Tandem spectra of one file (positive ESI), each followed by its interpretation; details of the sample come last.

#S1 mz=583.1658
> 70 %: m/z 121.0287 [C7H5O2+]
30–70 %: m/z 163.0390 [C9H7O3+],291.0497 [C14H11O7+],309.0609 [C14H13O8+],315.0500 [C16H11O7+],333.0602 [C16H13O8+],345.0604 [C17H13O8+],363.0704 [C17H15O9+],375.0710 [C18H15O9+],379.0805,393.0818 [C18H17O10+ (loss of C8H14O5)],409.0913,411.0921 [C18H19O11+ (loss of C8H12O4)],481.1117 [C25H21O10+ (loss of CH10O5)]
10–30 %: m/z 247.0606 [C13H11O5+],261.0396 [C13H9O6+],271.0595 [C15H11O5+],427.1028
-> Likely formula C26H30O15 ([M+H]+, ion C26H31O15+). Retention time: 2.1 min.
Structure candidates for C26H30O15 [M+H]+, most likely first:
- O=C(CC(=O)c1c(O)c(C2OCC(O)C(O)C2O)c(O)c(C2OC(CO)C(O)C(O)C2O)c1O)c1ccc(O)cc1 (13%)
- none of these (87%)

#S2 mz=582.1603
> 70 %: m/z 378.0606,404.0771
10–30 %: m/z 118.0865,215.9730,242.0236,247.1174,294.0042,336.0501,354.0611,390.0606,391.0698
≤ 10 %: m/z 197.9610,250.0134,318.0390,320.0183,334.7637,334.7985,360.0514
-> Not annotated. Retention time: 3.3 min.

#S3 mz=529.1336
> 70 %: m/z 379.0813 [C21H15O7+ (loss of C5H10O5)],391.0807 [C22H15O7+ (loss of C4H10O5)],511.1239 [C26H23O11+ (loss of H2O)]
30–70 %: m/z 121.0286 [C7H5O2+],295.0605 [C17H11O5+],349.0697,361.0703 [C21H13O6+ (loss of C5H12O6)],397.0936 [C21H17O8+ (loss of C5H8O4)],409.0929 [C22H17O8+ (loss of C4H8O4)],427.1031 [C22H19O9+ (loss of C4H6O3)],433.0928 [C24H17O8+ (loss of C2H8O4)],445.0927 [C25H17O8+ (loss of CH8O4)],463.1033 [C25H19O9+ (loss of CH6O3)],475.1022 [C26H19O9+ (loss of 3 H2O)],481.1121 [C25H21O10+ (loss of CH4O2)],493.1125 [C26H21O10+ (loss of 2 H2O)],529.1321 [precursor]
10–30 %: m/z 393.0819 [C18H17O10+ (loss of C8H8O2)]
-> The ion is C26H25O12+. Class: Flavonoids. Retention time: 3.7 min.

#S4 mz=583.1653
> 70 %: m/z 121.0287 [C7H5O2+]
30–70 %: m/z 163.0391 [C9H7O3+],291.0501 [C14H11O7+],309.0609 [C14H13O8+],315.0496 [C16H11O7+],345.0608 [C17H13O8+],363.0708 [C17H15O9+],375.0710 [C18H15O9+],379.0816,393.0817 [C18H17O10+ (loss of C8H14O5)],411.0923 [C18H19O11+ (loss of C8H12O4)]
10–30 %: m/z 261.0393 [C13H9O6+],333.0605 [C16H13O8+],409.0914,427.1026,433.0918 [C24H17O8+ (loss of C2H14O7)],481.1131 [C25H21O10+ (loss of CH10O5)],511.1237 [C26H23O11+ (loss of H8O4)]
-> Likely formula C26H30O15 ([M+H]+, ion C26H31O15+). Retention time: 3.7 min.
Structure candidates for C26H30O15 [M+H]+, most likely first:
- O=C(CC(=O)c1c(O)c(C2OCC(O)C(O)C2O)c(O)c(C2OC(CO)C(O)C(O)C2O)c1O)c1ccc(O)cc1 (13%)
- none of these (87%)

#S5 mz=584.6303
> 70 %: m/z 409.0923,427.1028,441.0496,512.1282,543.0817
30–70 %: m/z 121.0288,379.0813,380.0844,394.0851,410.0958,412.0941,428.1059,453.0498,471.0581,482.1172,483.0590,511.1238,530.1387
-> Unassigned. Retention time: 3.8 min.

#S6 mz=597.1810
> 70 %: m/z 121.0287 [C7H5O2+]
30–70 %: m/z 163.0391 [C9H7O3+],303.0501 [C15H11O7+],389.0868 [C19H17O9+],407.0973 [C19H19O10+ (loss of C8H14O5)]
10–30 %: m/z 285.0394 [C15H9O6+],305.0649 [C15H13O7+],323.0768 [C15H15O8+],329.0653 [C17H13O7+],337.0695,339.0713 [C15H15O9+],359.0768 [C18H15O8+],371.0765 [C19H15O8+],423.1068,425.1093 [C19H21O11+ (loss of C8H12O4)],441.1175,447.1075 [C25H19O8+ (loss of C2H14O7)],525.1379 [C27H25O11+ (loss of H8O4)]
-> Likely formula C27H32O15 ([M+H]+, ion C27H33O15+). Retention time: 3.9 min.

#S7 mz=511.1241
> 70 %: m/z 511.1237 [precursor]
30–70 %: m/z 349.0705 [C20H13O6+ (loss of C6H10O5)],379.0812 [C21H15O7+ (loss of C5H8O4)],391.0809 [C22H15O7+ (loss of C4H8O4)],427.1030 [C22H19O9+ (loss of C4H4O2)],433.0924 [C24H17O8+ (loss of C2H6O3)],475.1019 [C26H19O9+ (loss of 2 H2O)],493.1126 [C26H21O10+ (loss of H2O)]
10–30 %: m/z 295.0604 [C17H11O5+],307.0598 [C18H11O5+],361.0710 [C21H13O6+ (loss of C5H10O5)],373.0706 [C22H13O6+ (loss of C4H10O5)],403.0824 [C23H15O7+ (loss of C3H8O4)],409.0917 [C22H17O8+ (loss of C4H6O3)],415.0809 [C24H15O7+ (loss of C2H8O4)],421.0923 [C23H17O8+ (loss of C3H6O3)],445.0923 [C25H17O8+ (loss of CH6O3)],457.0916 [C26H17O8+ (loss of 3 H2O)]
-> The ion is C26H23O11+. Retention time: 4.0 min.

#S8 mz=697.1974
> 70 %: m/z 409.0916 [C22H17O8+],427.1025 [C22H19O9+],547.1443 [C26H27O13+ (loss of C5H10O5)]
30–70 %: m/z 325.0699 [C18H13O6+],379.0810 [C21H15O7+],397.0923 [C21H17O8+],445.1129 [C22H21O10+],457.1134 [C23H21O10+],481.1123,493.1124,499.1238 [C25H23O11+ (loss of C6H14O7)],511.1231,529.1343 [C26H25O12+ (loss of C5H12O6)]
10–30 %: m/z 337.0720 [C19H13O6+],391.0806,415.1032 [C21H19O9+],451.1054,469.1104
-> Likely formula C31H36O18 ([M+H]+, ion C31H37O18+). Class: Flavonoids. Retention time: 4.1 min.

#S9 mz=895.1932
> 70 %: m/z 603.0772 [C30H19O14+]
10–30 %: m/z 71.0498 [C4H7O+],85.0290 [C4H5O2+],587.0824 [C30H19O13+]
≤ 10 %: m/z 83.0499,111.0446,129.0548 [C6H9O3+],153.0547,171.0652,239.0906,547.0869,575.0855,615.0814,627.0780,645.0907,669.0873
-> Likely formula C42H38O22 ([M+H]+, ion C42H39O22+). Class: Flavonoids. Retention time: 4.3 min.
Structure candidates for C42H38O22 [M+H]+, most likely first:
- CC1OC(Oc2c(-c3ccc(O)c(O)c3-c3c(O)cc(O)c4c(=O)c(OC5OC(C)C(O)C(O)C5O)c(-c5ccc(O)c(O)c5)oc34)oc3cc(O)cc(O)c3c2=O)C(O)C(O)C1O (in silico) (9%)
- CC1OC(OC2C(Oc3c(-c4ccc(O)c(O)c4)oc4c(C56OC5(c5ccc(O)c(O)c5)Oc5cc(O)cc(O)c5C6=O)c(O)cc(O)c4c3=O)OC(C)C(O)C2O)C(O)C(O)C1O (in silico) (5%)
- none of these (86%)

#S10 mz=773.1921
> 70 %: m/z 209.0444 [C10H9O5+],427.1023 [C22H19O9+]
30–70 %: m/z 445.1132 [C22H21O10+]
10–30 %: m/z 163.0391 [C9H7O3+],337.0704 [C19H13O6+],371.0971 [C16H19O10+],391.0807 [C22H15O7+],409.0916 [C22H17O8+]
≤ 10 %: m/z 355.0808 [C19H15O7+],379.0809 [C21H15O7+],397.0913 [C21H17O8+],451.1025 [C24H19O9+],457.1130 [C23H21O10+],469.1130 [C24H21O10+],493.1117 [C26H21O10+],529.1342 [C26H25O12+],547.1456 [C26H27O13+],653.1479
-> Likely formula C36H36O19 ([M+H]+, ion C36H37O19+). Retention time: 4.3 min.

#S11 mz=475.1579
> 70 %: m/z 445.1471 [C21H26NaO9+ (loss of CH2O)],475.1578 [precursor]
10–30 %: m/z 205.0477 [C9H10NaO4+],266.0758 [C11H15NaO6+•],444.1392 [C21H25NaO9+•]
≤ 10 %: m/z 138.0219,141.0543,163.0390,191.0316,201.0527,231.0630,232.0689,265.0689,267.0825,329.0661,334.9142,414.1295,429.1164 [C20H22NaO9+ (loss of C2H6O)]
-> Likely formula C22H28O10 ([M+Na]+, ion C22H28NaO10+). Retention time: 4.5 min.

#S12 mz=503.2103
> 70 %: m/z 503.2098 [precursor]
10–30 %: m/z 141.0523 [C5H10NaO3+],169.0472 [C6H10NaO4+],171.0265 [C5H8NaO5+],289.0893 [C10H18NaO8+],317.0845 [C11H18NaO9+ (loss of C10H18O3)],333.0793 [C11H18NaO10+ (loss of C10H18O2)],335.0946 [C11H20NaO10+ (loss of C10H16O2)],485.1992 [C21H34NaO11+ (loss of H2O)]
≤ 10 %: m/z 155.0317 [C5H8NaO4+],172.0343,229.0682 [C8H14NaO6+],257.0630 [C9H14NaO7+],301.0899 [C11H18NaO8+],318.0925,415.1575 [C17H28NaO10+ (loss of C4H8O2)],433.1682 [C17H30NaO11+ (loss of C4H6O)],445.1681 [C18H30NaO11+ (loss of C3H6O)]
-> Likely formula C21H36O12 ([M+Na]+, ion C21H36NaO12+). Retention time: 4.5 min.

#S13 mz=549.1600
> 70 %: m/z 495.1286 [C26H23O10+ (loss of 3 H2O)]
30–70 %: m/z 337.0697,379.0814,391.0813,405.0980 [C23H17O7+ (loss of C3H12O6)],409.0920,423.1075 [C23H19O8+ (loss of C3H10O5)],427.1016 [C22H19O9+ (loss of C4H10O4)],477.1187 [C26H21O9+ (loss of H8O4)],513.1382 [C26H25O11+ (loss of 2 H2O)]
10–30 %: m/z 325.0714 [C18H13O6+],349.0691,355.0829 [C19H15O7+ (loss of C7H14O6)],393.0955,433.0931 [C24H17O8+ (loss of C2H12O5)],451.1013 [C24H19O9+ (loss of C2H10O4)],459.1073 [C26H19O8+ (loss of H10O5)],469.1127 [C24H21O10+ (loss of C2H8O3)]
-> Likely formula C26H28O13 ([M+H]+, ion C26H29O13+). Class: Flavonoids. Retention time: 4.5 min.

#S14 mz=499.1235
> 70 %: m/z 163.0390 [C9H7O3+]
10–30 %: m/z 303.0498 [C15H11O7+ (loss of C10H12O4)],319.0813 [C16H15O7+ (loss of C9H8O4)]
≤ 10 %: m/z 145.0287,304.0533,305.0554,323.0168,377.0185,378.0203,395.0292,499.1237 [precursor]
-> Isochlorogenic acid A, O=C(C=Cc1ccc(O)c(O)c1)OC1CC(O)(C(=O)O)CC(OC(=O)C=Cc2ccc(O)c(O)c2)C1O or a close isomer (C25H24O12, [M+H-H2O]+). Retention time: 4.6 min.
Structure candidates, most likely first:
- Isochlorogenic acid A, O=C(C=Cc1ccc(O)c(O)c1)OC1CC(O)(C(=O)O)CC(OC(=O)C=Cc2ccc(O)c(O)c2)C1O as [M+H-H2O]+ (50%)
- 3,4-di-O-caffeoylquinic acid, O=C(C=Cc1ccc(O)c(O)c1)OC1CC(O)(C(=O)O)CC(O)C1OC(=O)C=Cc1ccc(O)c(O)c1 as [M+H-H2O]+ (6%)
- Cynarin, O=C(C=Cc1ccc(O)c(O)c1)OC1CC(OC(=O)C=Cc2ccc(O)c(O)c2)(C(=O)O)CC(O)C1O as [M+H-H2O]+ (6%)
- 3,4-Dicaffeoyl-1,5-quinolactone, O=C(C=Cc1ccc(O)c(O)c1)OC1CC2(O)CC(OC2=O)C1OC(=O)C=Cc1ccc(O)c(O)c1 as [M+H]+ (5%)
- none of these (33%)

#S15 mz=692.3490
> 70 %: m/z 333.2060 [C20H29O4+]
30–70 %: m/z 287.2006 [C19H27O2+],291.1955 [C18H27O3+],351.2165 [C20H31O5+]
10–30 %: m/z 125.0599 [C7H9O2+],131.0857 [C10H11+],145.1013 [C11H13+],269.1900 [C19H25O+],297.1850 [C20H25O2+],305.2113 [C19H29O3+],315.1956 [C20H27O3+],477.2484
≤ 10 %: m/z 85.0290 [C4H5O2+],145.0497 [C6H9O4+],159.1169 [C12H15+],241.1950 [C18H25+],251.1795 [C19H23+],273.1849 [C18H25O2+]
-> Likely formula C32H50O15 ([M+NH4]+, ion C32H54NO15+). Class: Prenol lipids. Retention time: 4.7 min.

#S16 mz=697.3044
> 70 %: m/z 373.1986 [C20H30NaO5+],535.2516 [C26H40NaO10+ (loss of C6H10O5)]
30–70 %: m/z 697.3041 [precursor]
≤ 10 %: m/z 185.0424 [C6H10NaO5+]
-> Likely formula C32H50O15 ([M+Na]+, ion C32H50NaO15+). Class: Prenol lipids. Retention time: 4.7 min.

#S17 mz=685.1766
> 70 %: m/z 427.1024 [C22H19O9+]
30–70 %: m/z 121.0287 [C7H5O2+],445.1132 [C22H21O10+]
10–30 %: m/z 283.0810 [C13H15O7+],337.0707 [C19H13O6+],391.0810 [C22H15O7+],409.0921 [C22H17O8+]
≤ 10 %: m/z 355.0811 [C19H15O7+],379.0814 [C21H15O7+],451.1017 [C24H19O9+],457.1126 [C23H21O10+],469.1143 [C24H21O10+],493.1125,529.1322,547.1390,565.1337 [C29H25O12+ (loss of C4H8O4)],595.1436,685.1790 [precursor]
-> Likely formula C33H32O16 ([M+H]+, ion C33H33O16+). Class: Flavonoids. Retention time: 4.7 min.
Structure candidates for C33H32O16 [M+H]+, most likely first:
- O=C(OC1C(c2c(O)c(C3OCC(O)C(O)C3O)c3oc(-c4ccc(O)cc4)cc(=O)c3c2O)OC(CO)C(O)C1O)c1ccc(O)cc1 (in silico) (7%)
- O=C(OC1C(c2c(O)c(C3OCC(O)C(O)C3O)c(O)c3c(=O)cc(-c4ccc(O)cc4)oc23)OC(CO)C(O)C1O)c1ccc(O)cc1 (in silico) (6%)
- none of these (87%)

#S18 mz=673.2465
> 70 %: m/z 673.2469 [precursor]
10–30 %: m/z 413.1582 [C21H26NaO7+],476.1654 [C22H29NaO10+•]
≤ 10 %: m/z 163.0386 [C9H7O3+],178.0917,189.0524 [C9H10NaO3+],205.0468 [C9H10NaO4+],265.0684 [C11H14NaO6+],279.0833 [C12H16NaO6+],281.8299,307.6767,320.0536,399.1449 [C22H23O7+],415.1369 [C20H24NaO8+],429.1506,461.1447 [C23H25O10+],477.1795,589.1774
-> Likely formula C32H42O14 ([M+Na]+, ion C32H42NaO14+). Retention time: 4.7 min.
Structure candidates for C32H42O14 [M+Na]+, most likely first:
- COc1cc(C(O)C(CO)Oc2c(OC)cc(C(O)C(CO)Oc3c(OC)cc(CC(O)CO)cc3OC)cc2OC)ccc1O (14%)
- none of these (86%)

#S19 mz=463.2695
> 70 %: m/z 301.2165 [C20H29O2+ (loss of C6H10O5)]
30–70 %: m/z 287.0551,445.2591 [C26H37O6+ (loss of H2O)]
10–30 %: m/z 95.0861 [C7H11+],109.1015 [C8H13+],125.0600 [C7H9O2+],159.1166 [C12H15+],219.1379 [C14H19O2+],417.2641 [C25H37O5+ (loss of CH2O2)],463.2691 [precursor]
≤ 10 %: m/z 81.0705 [C6H9+],85.0290 [C4H5O2+],107.0860 [C8H11+],145.1012 [C11H13+],147.1169 [C11H15+],173.1325 [C13H17+],185.1326 [C14H17+],421.0558
-> The ion is C26H39O7+. Retention time: 4.8 min.

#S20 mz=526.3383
> 70 %: m/z 526.3380 [precursor]
10–30 %: m/z 84.0814 [C5H10N+],144.1020 [C7H14NO2+],288.1440 [C13H22NO6+],306.1548 [C13H24NO7+]
≤ 10 %: m/z 81.0704 [C6H9+],95.0860 [C7H11+],107.0860 [C8H11+],119.0858 [C9H11+],123.1168 [C9H15+],133.1015 [C10H13+],147.1170 [C11H15+],181.0496 [C9H9O4+],203.1798 [C15H23+],221.1898 [C15H25O+],246.1333 [C11H20NO5+],270.1339 [C13H20NO5+],508.3253
-> Tentative composition C28H48NO8+. Retention time: 4.8 min.

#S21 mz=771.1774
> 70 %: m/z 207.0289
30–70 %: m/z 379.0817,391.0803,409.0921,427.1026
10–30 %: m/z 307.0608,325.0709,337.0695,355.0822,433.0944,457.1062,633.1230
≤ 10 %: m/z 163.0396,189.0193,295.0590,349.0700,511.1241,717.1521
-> Not annotated. Retention time: 4.8 min.

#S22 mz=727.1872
> 70 %: m/z 163.0390 [C9H7O3+]
30–70 %: m/z 379.0809 [C21H15O7+]
10–30 %: m/z 325.0704 [C18H13O6+],355.0817 [C19H15O7+],391.0825 [C22H15O7+],397.0902,409.0896,427.1014 [C22H19O9+],439.1021 [C23H19O9+],445.1139 [C22H21O10+],451.1026 [C24H19O9+],457.1125 [C23H21O10+],511.1256 [C26H23O11+],547.1442 [C26H27O13+ (loss of C9H8O4)]
≤ 10 %: m/z 337.0712 [C19H13O6+],421.0927 [C23H17O8+],433.0919 [C24H17O8+],529.1361 [C26H25O12+ (loss of C9H10O5)]
-> Likely formula C35H34O17 ([M+H]+, ion C35H35O17+). Class: Flavonoids. Retention time: 4.8 min.

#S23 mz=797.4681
> 70 %: m/z 85.0290 [C4H5O2+]
30–70 %: m/z 129.0548 [C6H9O3+],147.0651 [C6H11O4+],407.3318 [C29H43O+],453.3363 [C30H45O3+]
10–30 %: m/z 71.0498 [C4H7O+],83.0498 [C5H7O+],111.0444 [C6H7O2+],187.1482 [C14H19+],189.1640 [C14H21+],201.1637 [C15H21+],203.1432 [C14H19O+],247.1692 [C16H23O2+],425.3415 [C29H45O2+],435.3267 [C30H43O2+],471.3485 [C30H47O4+]
≤ 10 %: m/z 127.0389 [C6H7O3+],219.1740 [C15H23O+]
-> Likely formula C42H68O14 ([M+H]+, ion C42H69O14+). Retention time: 5.0 min.

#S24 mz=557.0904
> 70 %: m/z 557.0906 [precursor]
30–70 %: m/z 309.0371 [C15H10NaO6+]
10–30 %: m/z 271.0426 [C9H12NaO8+],308.0298 [C15H9NaO6+•],471.0898 [C21H20NaO11+ (loss of C3H2O3)],513.1008 [C23H22NaO12+ (loss of CO2)]
≤ 10 %: m/z 127.0005,150.8559,163.0390 [C9H7O3+],164.0431,167.0321,185.0423 [C6H10NaO5+],227.0528 [C8H12NaO6+],350.6708,361.0943,410.1816,513.1749,539.0815
-> Likely formula C24H22O14 ([M+Na]+, ion C24H22NaO14+). Class: Flavonoids. Retention time: 5.0 min.
Structure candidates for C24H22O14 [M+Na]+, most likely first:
- UNII-Y21Y84KXUM, O=C(O)CC(=O)OCC1OC(Oc2c(-c3ccc(O)cc3)oc3cc(O)cc(O)c3c2=O)C(O)C(O)C1O (49%)
- O=C(O)CC(=O)OC1C(O)C(CO)OC(Oc2c(-c3ccc(O)cc3)oc3cc(O)cc(O)c3c2=O)C1O (13%)
- O=C(O)CC(=O)OC1C(CO)OC(Oc2c(-c3ccc(O)cc3)oc3cc(O)cc(O)c3c2=O)C(O)C1O (11%)
- none of these (27%)

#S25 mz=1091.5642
> 70 %: m/z 85.0290 [C4H5O2+],129.0547 [C6H9O3+],453.3359 [C30H45O3+]
30–70 %: m/z 147.0656 [C6H11O4+],309.1196 [C12H21O9+],407.3313 [C29H43O+],425.3404 [C29H45O2+],471.3465 [C30H47O4+]
10–30 %: m/z 97.0289 [C5H5O2+],111.0442 [C6H7O2+],115.0396 [C5H7O3+],145.0496 [C6H9O4+],187.1483 [C14H19+],189.1635,201.1640 [C15H21+],225.0755 [C11H13O5+],279.1069 [C11H19O8+],435.3261 [C30H43O2+]
-> C53H86O23, [M+H]+: CC1OC(OC2C(OC(=O)C34CCC(C)(C)CC3C3=CCC5C6(C)CC(O)C(OC7OC(CO)C(O)C(O)C7O)C(C)(CO)C6CCC5(C)C3(C)CC4)OC(CO)C(O)C2O)C(O)C(O)C1OC1OCC(O)C(O)C1O or an isomer (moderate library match). Retention time: 5.0 min.

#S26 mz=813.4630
> 70 %: m/z 85.0290 [C4H5O2+],203.1432 [C14H19O+],487.3416 [C30H47O5+]
30–70 %: m/z 129.0548 [C6H9O3+],147.0654 [C6H11O4+],187.1482 [C14H19+],201.1637 [C15H21+],405.3156 [C29H41O+],451.3208 [C30H43O3+],469.3312 [C30H45O4+]
10–30 %: m/z 71.0499 [C4H7O+],95.0860 [C7H11+],173.1324 [C13H17+],199.1486 [C15H19+],423.3252 [C29H43O2+],433.3104 [C30H41O2+],439.3211 [C29H43O3+],441.3367 [C29H45O3+]
-> Likely formula C42H68O15 ([M+H]+, ion C42H69O15+). Retention time: 5.1 min.

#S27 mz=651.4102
> 70 %: m/z 187.1483 [C14H19+],203.1433 [C14H19O+],451.3209,469.3315 [C30H45O4+ (loss of C6H14O6)],487.3419 [C30H47O5+ (loss of C6H12O5)]
30–70 %: m/z 71.0498 [C4H7O+],85.0290 [C4H5O2+],129.0548 [C6H9O3+],201.1641 [C15H21+],405.3158,423.3259 [C29H43O2+]
10–30 %: m/z 95.0860 [C7H11+],173.1325 [C13H17+],189.1634 [C14H21+],199.1482 [C15H19+],205.1586 [C14H21O+],219.1741 [C15H23O+],407.3321 [C29H43O+]
-> Likely formula C36H58O10 ([M+H]+, ion C36H59O10+). Retention time: 5.1 min.
Structure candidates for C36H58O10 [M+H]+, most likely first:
- CC1OC(OC(=O)C23CCC(C)(C)C(O)C2C2=CCC4C5(C)CC(O)C(O)C(C)(CO)C5CCC4(C)C2(C)CC3)C(O)C(O)C1O (in silico) (9%)
- CC1OC(OC2C(O)CC3(C)C(CCC4(C)C3CC=C3C5CC(C)(C)CCC5(C(=O)O)C(O)CC34C)C2(C)CO)C(O)C(O)C1O (4%)
- none of these (87%)

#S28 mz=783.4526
> 70 %: m/z 85.0290 [C4H5O2+],203.1432 [C14H19O+],451.3208 [C30H43O3+],469.3313 [C30H45O4+],487.3420 [C30H47O5+]
30–70 %: m/z 97.0288 [C5H5O2+],115.0393 [C5H7O3+],129.0549 [C6H9O3+],187.1482 [C14H19+],201.1640 [C15H21+],405.3147 [C29H41O+],423.3255 [C29H43O2+]
10–30 %: m/z 71.0498 [C4H7O+],147.0653 [C6H11O4+],225.0759 [C11H13O5+],279.1073 [C11H19O8+],407.3320 [C29H43O+],433.3108
-> Likely formula C41H66O14 ([M+H]+, ion C41H67O14+). Retention time: 5.1 min.

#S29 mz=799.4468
> 70 %: m/z 203.1432 [C14H19O+],451.3211 [C30H43O3+],469.3318 [C30H45O4+],487.3430 [C30H47O5+]
30–70 %: m/z 187.1482 [C14H19+],201.1640 [C15H21+],405.3150 [C29H41O+],423.3243
10–30 %: m/z 115.0391 [C5H7O3+],173.1329 [C13H17+],189.1642 [C14H21+],199.1485 [C15H19+],205.1590 [C14H21O+],217.1586 [C15H21O+],219.1743 [C15H23O+],407.3316 [C29H43O+],433.3106 [C30H41O2+],441.3376 [C29H45O3+]
-> Likely formula C41H66O15 ([M+H]+, ion C41H67O15+). Retention time: 5.1 min.

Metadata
Sample origin: Euthamia graminifolia
Mass spectrometer: Orbitrap Fusion
Setting: botanical garden, adult live plants
Material: flower
Data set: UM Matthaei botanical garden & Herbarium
